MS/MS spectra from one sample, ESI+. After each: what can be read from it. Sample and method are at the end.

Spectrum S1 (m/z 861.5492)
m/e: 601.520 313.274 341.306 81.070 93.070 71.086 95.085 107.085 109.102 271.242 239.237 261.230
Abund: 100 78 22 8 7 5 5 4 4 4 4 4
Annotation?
Likely formula C45H81O13P ([M+H]+, ion C45H82O13P+). (p = 0.97).
Peak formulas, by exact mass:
m/z 71.086 C5H11+
m/z 81.070 C6H9+
m/z 93.070 C7H9+
m/z 95.085 C7H11+
m/z 107.085 C8H11+
m/z 109.102 C8H13+
m/z 239.237 C16H31O+
m/z 271.242 C20H31+
m/z 313.274 C19H37O3+
m/z 341.306 C21H41O3+
m/z 601.520 C39H69O4+

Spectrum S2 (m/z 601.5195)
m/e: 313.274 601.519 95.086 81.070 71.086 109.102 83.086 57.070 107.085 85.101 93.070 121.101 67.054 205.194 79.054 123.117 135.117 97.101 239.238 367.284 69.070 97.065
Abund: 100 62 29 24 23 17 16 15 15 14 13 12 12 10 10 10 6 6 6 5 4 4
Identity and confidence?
The ion is C39H69O4+. (p = 0.98).
Peak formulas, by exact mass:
m/z 57.070 C4H9+
m/z 67.054 C5H7+
m/z 69.070 C5H9+
m/z 71.086 C5H11+
m/z 79.054 C6H7+
m/z 81.070 C6H9+
m/z 83.086 C6H11+
m/z 85.101 C6H13+
m/z 93.070 C7H9+
m/z 95.086 C7H11+
m/z 97.065 C6H9O+
m/z 97.101 C7H13+
m/z 107.085 C8H11+
m/z 109.102 C8H13+
m/z 121.101 C9H13+
m/z 123.117 C9H15+
m/z 135.117 C10H15+
m/z 205.194 C15H25+
m/z 239.238 C16H31O+
m/z 313.274 C19H37O3+
m/z 367.284 C22H39O4+
m/z 601.519 C39H69O4+ (precursor)

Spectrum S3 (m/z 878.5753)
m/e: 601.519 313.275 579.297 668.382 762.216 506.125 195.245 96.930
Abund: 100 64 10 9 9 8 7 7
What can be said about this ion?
Fragments are those of a phosphatidylinositol. Mass fits PI 36:3, C45H81O13P, as [M+NH4]+.
Peak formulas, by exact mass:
m/z 313.275 C19H37O3+
m/z 601.519 C39H69O4+

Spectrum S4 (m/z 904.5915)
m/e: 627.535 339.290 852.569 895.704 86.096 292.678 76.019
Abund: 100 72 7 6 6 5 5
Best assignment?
Fragments are those of a phosphatidylinositol. Mass fits PI 38:4, C47H83O13P, as [M+NH4]+. Only the total of carbons and double bonds is known.
Peak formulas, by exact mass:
m/z 339.290 C21H39O3+
m/z 627.535 C41H71O4+

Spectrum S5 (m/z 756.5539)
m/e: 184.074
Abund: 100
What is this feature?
Likely formula C42H78NO8P ([M+H]+, ion C42H79NO8P+). Likely class: Glycerophospholipids. (p = 0.95).
Peak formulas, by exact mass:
m/z 184.074 C5H15NO4P+

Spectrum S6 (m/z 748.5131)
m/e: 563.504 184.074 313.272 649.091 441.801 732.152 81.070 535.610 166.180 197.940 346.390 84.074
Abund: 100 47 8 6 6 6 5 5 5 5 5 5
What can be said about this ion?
phosphatidylserine; PS 33:1; C39H74NO10P; [M+H]+.
Peak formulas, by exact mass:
m/z 81.070 C6H9+
m/z 563.504 C36H67O4+

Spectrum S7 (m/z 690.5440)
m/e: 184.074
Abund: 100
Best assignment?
The ion is C38H77NO7P+. Likely class: Glycerophospholipids. (p = 0.99).
Peak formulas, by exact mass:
m/z 184.074 C5H15NO4P+

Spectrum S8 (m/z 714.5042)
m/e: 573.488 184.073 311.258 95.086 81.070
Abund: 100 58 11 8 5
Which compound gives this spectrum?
The ion is C39H73NO8P+. (p = 1.00).
Peak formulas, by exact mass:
m/z 81.070 C6H9+
m/z 95.086 C7H11+
m/z 184.073 C5H15NO4P+
m/z 311.258 C19H35O3+
m/z 573.488 C37H65O4+

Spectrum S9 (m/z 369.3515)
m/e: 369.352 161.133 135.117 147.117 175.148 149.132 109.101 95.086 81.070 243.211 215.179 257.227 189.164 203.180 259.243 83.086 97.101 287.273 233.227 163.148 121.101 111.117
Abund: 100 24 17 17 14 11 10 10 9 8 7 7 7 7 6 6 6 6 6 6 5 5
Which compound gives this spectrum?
The ion is C27H45+. (p = 1.00).
Peak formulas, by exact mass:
m/z 81.070 C6H9+
m/z 83.086 C6H11+
m/z 95.086 C7H11+
m/z 97.101 C7H13+
m/z 109.101 C8H13+
m/z 111.117 C8H15+
m/z 121.101 C9H13+
m/z 135.117 C10H15+
m/z 147.117 C11H15+
m/z 149.132 C11H17+
m/z 161.133 C12H17+
m/z 163.148 C12H19+
m/z 175.148 C13H19+
m/z 189.164 C14H21+
m/z 203.180 C15H23+
m/z 215.179 C16H23+
m/z 233.227 C17H29+
m/z 243.211 C18H27+
m/z 257.227 C19H29+
m/z 259.243 C19H31+
m/z 287.273 C21H35+ (loss of C6H10)
m/z 369.352 C27H45+ (precursor)

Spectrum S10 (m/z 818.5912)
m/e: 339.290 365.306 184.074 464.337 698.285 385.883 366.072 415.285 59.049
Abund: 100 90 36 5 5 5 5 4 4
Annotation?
The ion is C44H85NO10P+. Likely class: Glycerophospholipids. (p = 0.99).
Peak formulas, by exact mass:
m/z 59.049 C3H7O+
m/z 184.074 C5H15NO4P+
m/z 339.290 C21H39O3+
m/z 365.306 C23H41O3+
m/z 415.285 C26H39O4+
m/z 464.337 C27H46NO5+

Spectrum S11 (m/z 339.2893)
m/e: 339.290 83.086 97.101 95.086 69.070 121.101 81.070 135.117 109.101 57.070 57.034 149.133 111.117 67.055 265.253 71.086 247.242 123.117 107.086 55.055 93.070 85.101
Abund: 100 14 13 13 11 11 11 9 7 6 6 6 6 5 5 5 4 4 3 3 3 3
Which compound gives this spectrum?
The ion is C21H39O3+. May be an in-source fragment. (p = 1.00).
Peak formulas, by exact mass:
m/z 55.055 C4H7+
m/z 57.034 C3H5O+
m/z 57.070 C4H9+
m/z 67.055 C5H7+
m/z 69.070 C5H9+
m/z 71.086 C5H11+
m/z 81.070 C6H9+
m/z 83.086 C6H11+
m/z 85.101 C6H13+
m/z 93.070 C7H9+
m/z 95.086 C7H11+
m/z 97.101 C7H13+
m/z 107.086 C8H11+
m/z 109.101 C8H13+
m/z 111.117 C8H15+
m/z 121.101 C9H13+
m/z 123.117 C9H15+
m/z 135.117 C10H15+
m/z 149.133 C11H17+
m/z 247.242 C18H31+ (loss of C3H8O3)
m/z 265.253 C18H33O+ (loss of C3H6O2)
m/z 339.290 C21H39O3+ (precursor)

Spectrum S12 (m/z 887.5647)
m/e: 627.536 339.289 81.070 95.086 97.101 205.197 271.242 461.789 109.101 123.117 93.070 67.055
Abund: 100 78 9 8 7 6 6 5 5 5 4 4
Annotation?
Likely formula C47H83O13P ([M+H]+, ion C47H84O13P+). (p = 0.97).
Peak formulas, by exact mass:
m/z 67.055 C5H7+
m/z 81.070 C6H9+
m/z 93.070 C7H9+
m/z 95.086 C7H11+
m/z 97.101 C7H13+
m/z 109.101 C8H13+
m/z 123.117 C9H15+
m/z 271.242 C20H31+
m/z 339.289 C21H39O3+
m/z 627.536 C41H71O4+

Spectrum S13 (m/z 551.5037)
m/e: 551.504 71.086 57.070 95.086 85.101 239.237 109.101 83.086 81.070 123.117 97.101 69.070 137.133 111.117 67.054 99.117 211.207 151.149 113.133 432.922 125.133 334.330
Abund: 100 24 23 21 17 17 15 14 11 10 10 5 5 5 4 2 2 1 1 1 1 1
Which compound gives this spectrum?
The ion is C35H67O4+. (p = 1.00).
Peak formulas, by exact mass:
m/z 57.070 C4H9+
m/z 67.054 C5H7+
m/z 69.070 C5H9+
m/z 71.086 C5H11+
m/z 81.070 C6H9+
m/z 83.086 C6H11+
m/z 85.101 C6H13+
m/z 95.086 C7H11+
m/z 97.101 C7H13+
m/z 99.117 C7H15+
m/z 109.101 C8H13+
m/z 111.117 C8H15+
m/z 113.133 C8H17+
m/z 123.117 C9H15+
m/z 125.133 C9H17+
m/z 137.133 C10H17+
m/z 151.149 C11H19+
m/z 211.207 C14H27O+
m/z 239.237 C16H31O+
m/z 551.504 C35H67O4+ (precursor)

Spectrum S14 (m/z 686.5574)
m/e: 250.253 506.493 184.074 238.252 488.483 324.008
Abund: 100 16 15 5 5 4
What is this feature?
Likely formula C39H75NO8 ([M+H]+, ion C39H76NO8+). (p = 0.97).
Peak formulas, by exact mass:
m/z 184.074 C9H12O4+•
m/z 238.252 C16H32N+
m/z 250.253 C17H32N+
m/z 488.483 C33H62NO+
m/z 506.493 C33H64NO2+

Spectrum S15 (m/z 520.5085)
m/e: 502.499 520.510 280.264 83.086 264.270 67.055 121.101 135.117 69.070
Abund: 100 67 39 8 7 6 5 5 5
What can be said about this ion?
The ion is C34H66NO2+. (p = 0.97).
Peak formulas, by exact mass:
m/z 67.055 C5H7+
m/z 69.070 C5H9+
m/z 83.086 C6H11+
m/z 121.101 C9H13+
m/z 135.117 C10H15+
m/z 280.264 C18H34NO+
m/z 502.499 C34H64NO+ (loss of H2O)
m/z 520.510 C34H66NO2+ (precursor)

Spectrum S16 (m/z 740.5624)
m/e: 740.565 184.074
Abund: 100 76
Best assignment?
Lipid: PC O-34:4 (C42H78NO7P, [M+H]+).
Peak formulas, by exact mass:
m/z 184.074 C5H15NO4P+
m/z 740.565 C42H79NO7P+ (precursor)

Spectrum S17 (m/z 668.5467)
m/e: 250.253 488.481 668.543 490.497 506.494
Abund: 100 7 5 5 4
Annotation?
Likely formula C39H75NO8 ([M+H-H2O]+, ion C39H74NO7+). (p = 0.96).
Peak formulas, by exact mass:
m/z 250.253 C17H32N+
m/z 488.481 C33H62NO+
m/z 490.497 C33H64NO+
m/z 506.494 C33H64NO2+
m/z 668.543 C39H74NO7+ (precursor)

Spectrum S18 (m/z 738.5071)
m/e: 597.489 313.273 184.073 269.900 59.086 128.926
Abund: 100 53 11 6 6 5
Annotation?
The ion is C41H73NO8P+. Likely class: Glycerophospholipids. (p = 0.99).
Peak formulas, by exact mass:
m/z 59.086 C4H11+
m/z 184.073 C5H15NO4P+
m/z 313.273 C19H37O3+
m/z 597.489 C39H65O4+

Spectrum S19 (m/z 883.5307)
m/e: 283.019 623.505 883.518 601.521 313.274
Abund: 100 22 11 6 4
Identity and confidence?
Likely formula C45H81O13P ([M+Na]+, ion C45H81NaO13P+). (p = 0.96).
Peak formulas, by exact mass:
m/z 283.019 C6H13NaO9P+
m/z 313.274 C19H37O3+
m/z 601.521 C39H69O4+

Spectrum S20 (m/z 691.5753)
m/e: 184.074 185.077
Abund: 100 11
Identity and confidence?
Likely formula C38H79N2O6P ([M+H]+, ion C38H80N2O6P+). (p = 0.94).
Peak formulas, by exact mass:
m/z 184.074 C5H15NO4P+

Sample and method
Source: Homo sapiens
Instrument: Thermo Q Exactive Orbitrap
Preparation in this study: Single-phase butanol-methanol (1:1) extraction from cell plates with Splash Lipidomix internal standard; CSH C18 reversed-phase UPLC, Q Exactive Orbitrap, positive and negative ESI.
This injection: strain: LNCaP AI; extract: butanol-methanol (1:1); method: positive polarity, reversed-phase C18; material: LNCaP AI cells; chromatography: Reversed phase; Acquity CSH C18 (100 x 2.1mm, 1.7um)
Dataset: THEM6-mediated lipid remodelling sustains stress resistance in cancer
